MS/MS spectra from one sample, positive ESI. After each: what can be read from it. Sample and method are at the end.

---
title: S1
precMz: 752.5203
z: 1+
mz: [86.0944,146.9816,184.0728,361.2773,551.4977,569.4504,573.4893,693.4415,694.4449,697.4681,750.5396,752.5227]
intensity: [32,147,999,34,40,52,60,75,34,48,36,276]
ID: Ion formula C40H76NNaO8P+; adduct and structure open. Class: Glycerophospholipids. Confidence 0.98. Eluted at 10.9 min.
Annotated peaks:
  146.9816 C2H5NaO4P+
  551.4977 C33H68NaO4+
  573.4893 C37H65O4+
  693.4415 C37H67NaO8P+ (loss of C3H9N)
  752.5227 C40H76NNaO8P+ precursor

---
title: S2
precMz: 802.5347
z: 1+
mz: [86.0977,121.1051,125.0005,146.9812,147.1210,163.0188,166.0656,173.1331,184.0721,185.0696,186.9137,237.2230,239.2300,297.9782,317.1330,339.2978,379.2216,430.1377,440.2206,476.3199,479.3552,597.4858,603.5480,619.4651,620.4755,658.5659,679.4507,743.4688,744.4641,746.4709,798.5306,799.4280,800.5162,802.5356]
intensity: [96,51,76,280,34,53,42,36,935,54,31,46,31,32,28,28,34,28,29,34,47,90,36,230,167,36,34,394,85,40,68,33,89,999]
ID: Ion formula C44H78NNaO8P+; adduct and structure open. Class: Glycerophospholipids. Confidence 0.94. Eluted at 10.6 min.
Annotated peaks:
  146.9812 C2H5NaO4P+
  166.0656 C12H8N+
  746.4709 C40H70NNaO8P+ (loss of C4H8)
  802.5356 C44H78NNaO8P+ precursor

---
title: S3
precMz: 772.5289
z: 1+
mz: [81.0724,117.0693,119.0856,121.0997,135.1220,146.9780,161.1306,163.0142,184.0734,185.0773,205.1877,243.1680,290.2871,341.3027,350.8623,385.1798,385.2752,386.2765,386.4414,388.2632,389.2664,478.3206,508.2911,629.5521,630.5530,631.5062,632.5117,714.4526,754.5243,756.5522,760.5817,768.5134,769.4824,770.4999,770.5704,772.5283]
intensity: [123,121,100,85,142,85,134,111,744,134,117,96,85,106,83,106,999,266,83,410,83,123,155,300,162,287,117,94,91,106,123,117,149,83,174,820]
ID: Ion formula C45H75NO7P+; adduct and structure open. Class: Glycerophospholipids. Confidence 0.93. Eluted at 10.7 min.
Annotated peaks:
  117.0693 C9H9+
  119.0856 C9H11+
  163.0142 C5H8O4P+
  184.0734 C5H15NO4P+
  341.3027 C21H41O3+
  385.1798 C26H25O3+
  388.2632 C27H34NO+
  508.2911 C28H45O6P+•
  631.5062 C43H67O3+
  772.5283 C45H75NO7P+ precursor

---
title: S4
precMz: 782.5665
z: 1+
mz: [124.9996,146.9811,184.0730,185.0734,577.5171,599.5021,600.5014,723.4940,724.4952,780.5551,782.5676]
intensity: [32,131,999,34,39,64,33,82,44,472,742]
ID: Ion formula C42H82NNaO8P+; adduct and structure open. Class: Glycerophospholipids. Confidence 0.97. Eluted at 10.5 min.
Annotated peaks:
  146.9811 C2H5NaO4P+
  723.4940 C39H73NaO8P+ (loss of C3H9N)
  782.5676 C42H82NNaO8P+ precursor

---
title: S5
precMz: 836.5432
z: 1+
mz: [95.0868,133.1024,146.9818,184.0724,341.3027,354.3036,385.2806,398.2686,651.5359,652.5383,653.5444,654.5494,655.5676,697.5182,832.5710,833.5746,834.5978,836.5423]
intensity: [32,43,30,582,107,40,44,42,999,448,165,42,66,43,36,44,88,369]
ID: Ion C46H79NO10P+, likely [M+H]+ of C46H78NO10P; structure open. Class: Glycerophospholipids. Confidence 0.96. Eluted at 10.3 min.
Annotated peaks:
  184.0724 C5H15NO4P+
  341.3027 C21H41O3+
  398.2686 C25H36NO3+
  655.5676 C43H75O4+
  836.5423 C46H79NO10P+ precursor

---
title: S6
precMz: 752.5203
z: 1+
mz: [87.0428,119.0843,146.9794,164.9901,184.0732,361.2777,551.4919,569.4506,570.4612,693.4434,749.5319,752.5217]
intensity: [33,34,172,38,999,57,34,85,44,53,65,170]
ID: Ion formula C40H76NNaO8P+; adduct and structure open. Class: Glycerophospholipids. Confidence 0.98. Eluted at 10.9 min.
Annotated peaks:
  693.4434 C37H67NaO8P+ (loss of C3H9N)
  752.5217 C40H76NNaO8P+ precursor

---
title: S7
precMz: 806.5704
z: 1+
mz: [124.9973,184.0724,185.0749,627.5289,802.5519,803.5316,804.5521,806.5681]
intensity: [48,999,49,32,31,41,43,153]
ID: Ion C46H81NO8P+, likely [M+H]+ of C46H80NO8P; structure open. Class: Glycerophospholipids. Confidence 0.92. Eluted at 10.7 min.
Annotated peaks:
  184.0724 C5H15NO4P+
  806.5681 C46H81NO8P+ precursor

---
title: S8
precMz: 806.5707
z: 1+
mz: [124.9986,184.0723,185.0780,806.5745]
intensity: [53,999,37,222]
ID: Ion C46H81NO8P+, likely [M+H]+ of C46H80NO8P; structure open. Class: Glycerophospholipids. Confidence 0.93. Eluted at 10.8 min.
Annotated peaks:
  124.9986 C2H6O4P+
  184.0723 C5H15NO4P+
  806.5745 C46H81NO8P+ precursor

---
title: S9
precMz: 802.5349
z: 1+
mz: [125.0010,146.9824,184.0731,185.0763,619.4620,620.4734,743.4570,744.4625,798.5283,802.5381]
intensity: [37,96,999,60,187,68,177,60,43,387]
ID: Ion formula C44H78NNaO8P+; adduct and structure open. Class: Glycerophospholipids. Confidence 0.94. Eluted at 10.6 min.
Annotated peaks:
  620.4734 C35H68NNaO4P+
  743.4570 C41H69NaO8P+ (loss of C3H9N)
  802.5381 C44H78NNaO8P+ precursor

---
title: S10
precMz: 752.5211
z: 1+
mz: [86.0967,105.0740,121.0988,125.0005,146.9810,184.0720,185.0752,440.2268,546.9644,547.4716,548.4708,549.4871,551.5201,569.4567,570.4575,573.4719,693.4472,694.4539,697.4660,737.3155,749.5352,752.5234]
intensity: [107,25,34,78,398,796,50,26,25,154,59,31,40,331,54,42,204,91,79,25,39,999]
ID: Ion formula C40H76NNaO8P+; adduct and structure open. Class: Glycerophospholipids. Another ion of the same compound would help confirm this. Confidence 0.94. Eluted at 10.5 min.
Annotated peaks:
  86.0967 C5H12N+
  146.9810 C2H5NaO4P+
  551.5201 C39H67O+
  569.4567 C37H61O4+
  693.4472 C37H67NaO8P+ (loss of C3H9N)
  694.4539 C37H68NaO8P+•
  752.5234 C40H76NNaO8P+ precursor

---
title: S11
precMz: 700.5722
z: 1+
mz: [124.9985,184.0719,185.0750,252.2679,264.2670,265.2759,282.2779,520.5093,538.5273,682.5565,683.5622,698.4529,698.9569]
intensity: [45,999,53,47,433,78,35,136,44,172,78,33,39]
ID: Fragments are those of a hexosylceramide. Mass fits HexCer 18:1;O2/16:0, C40H77NO8, as [M+H]+. Eluted at 10.8 min.
Annotated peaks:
  252.2679 C17H34N+
  264.2670 C18H34N+
  520.5093 C34H66NO2+
  682.5565 C40H76NO7+ (loss of H2O)

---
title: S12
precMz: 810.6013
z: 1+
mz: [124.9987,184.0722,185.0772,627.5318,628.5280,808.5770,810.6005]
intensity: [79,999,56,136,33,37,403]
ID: Ion C46H85NO8P+, likely [M+H]+ of C46H84NO8P; structure open. Class: Glycerophospholipids. Confidence 0.94. Eluted at 10.5 min.
Annotated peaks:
  124.9987 C2H6O4P+
  184.0722 C5H15NO4P+
  627.5318 C41H71O4+
  810.6005 C46H85NO8P+ precursor

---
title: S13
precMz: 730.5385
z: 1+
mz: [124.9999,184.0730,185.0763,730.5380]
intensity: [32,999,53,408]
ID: Ion C40H77NO8P+, likely [M+H]+ of C40H76NO8P; structure open. Class: Glycerophospholipids. Confidence 0.94. Eluted at 10.6 min.
Annotated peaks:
  184.0730 C5H15NO4P+
  730.5380 C40H77NO8P+ precursor

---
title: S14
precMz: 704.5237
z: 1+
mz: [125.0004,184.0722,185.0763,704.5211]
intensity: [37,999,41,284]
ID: Fragments are those of a phosphatidylcholine. Mass fits PC 30:1, C38H74NO8P, as [M+H]+. Sum composition; the individual chains are not resolved. Eluted at 10.7 min.
Annotated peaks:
  184.0722 C5H15NO4P+
  704.5211 C38H75NO8P+ precursor

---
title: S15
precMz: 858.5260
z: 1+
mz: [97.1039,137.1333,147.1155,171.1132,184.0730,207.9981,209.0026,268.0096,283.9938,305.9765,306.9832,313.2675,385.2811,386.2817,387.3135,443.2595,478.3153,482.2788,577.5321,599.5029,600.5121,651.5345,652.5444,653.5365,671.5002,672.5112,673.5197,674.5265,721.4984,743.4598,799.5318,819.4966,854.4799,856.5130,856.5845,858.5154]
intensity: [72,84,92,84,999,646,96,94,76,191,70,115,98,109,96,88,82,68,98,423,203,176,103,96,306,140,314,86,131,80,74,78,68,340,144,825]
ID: phosphatidylserine; PS 42:9; C48H76NO10P; [M+H]+. Only the total of carbons and double bonds is known. Eluted at 10.9 min.
Annotated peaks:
  147.1155 C11H15+
  283.9938 C10H7NO7P+
  305.9765 C9H7O10P+•
  306.9832 C9H8O10P+
  478.3153 C27H44NO6+
  482.2788 C29H41NO3P+
  599.5029 C39H67O4+
  651.5345 C43H71O4+
  672.5112 C41H71NO4P+
  674.5265 C41H73NO4P+
  743.4598 C43H68O8P+

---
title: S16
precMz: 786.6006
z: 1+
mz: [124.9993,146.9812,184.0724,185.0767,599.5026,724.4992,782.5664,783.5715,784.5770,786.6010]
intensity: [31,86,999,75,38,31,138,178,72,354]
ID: Ion formula C44H85NO8P+; adduct and structure open. Class: Glycerophospholipids. Confidence 0.99. Eluted at 10.7 min.
Annotated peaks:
  184.0724 C5H15NO4P+
  786.6010 C44H85NO8P+ precursor

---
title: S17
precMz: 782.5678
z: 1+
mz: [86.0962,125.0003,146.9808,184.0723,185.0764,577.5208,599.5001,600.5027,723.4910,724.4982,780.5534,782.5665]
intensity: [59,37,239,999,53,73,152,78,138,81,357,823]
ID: Ion formula C42H82NNaO8P+; adduct and structure open. Class: Glycerophospholipids. Confidence 0.97. Eluted at 10.5 min.
Annotated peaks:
  86.0962 C5H12N+
  146.9808 C2H5NaO4P+
  723.4910 C39H73NaO8P+ (loss of C3H9N)
  782.5665 C42H82NNaO8P+ precursor

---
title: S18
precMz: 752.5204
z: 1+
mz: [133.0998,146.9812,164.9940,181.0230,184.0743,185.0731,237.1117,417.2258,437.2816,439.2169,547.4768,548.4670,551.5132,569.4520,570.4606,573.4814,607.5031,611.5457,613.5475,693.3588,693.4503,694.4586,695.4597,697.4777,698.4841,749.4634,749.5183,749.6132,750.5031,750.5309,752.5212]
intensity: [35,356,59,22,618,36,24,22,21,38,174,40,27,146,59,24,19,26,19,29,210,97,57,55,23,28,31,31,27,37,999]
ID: Ion formula C40H76NNaO8P+; adduct and structure open. Class: Glycerophospholipids. Another ion of the same compound would help confirm this. Confidence 0.95. Eluted at 10.6 min.
Annotated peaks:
  146.9812 C2H5NaO4P+
  184.0743 C12H10NO+
  548.4670 C34H62NO4+
  551.5132 C37H68NaO+
  695.4597 C37H69NaO8P+ (loss of C3H7N)
  752.5212 C40H76NNaO8P+ precursor

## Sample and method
Organism or sample type: Mus musculus
Mass spectrometer: Bruker impact HD (Q-TOF)
Preparation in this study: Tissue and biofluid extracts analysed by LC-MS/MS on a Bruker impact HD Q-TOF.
Time: embryonic day 17.5
Project: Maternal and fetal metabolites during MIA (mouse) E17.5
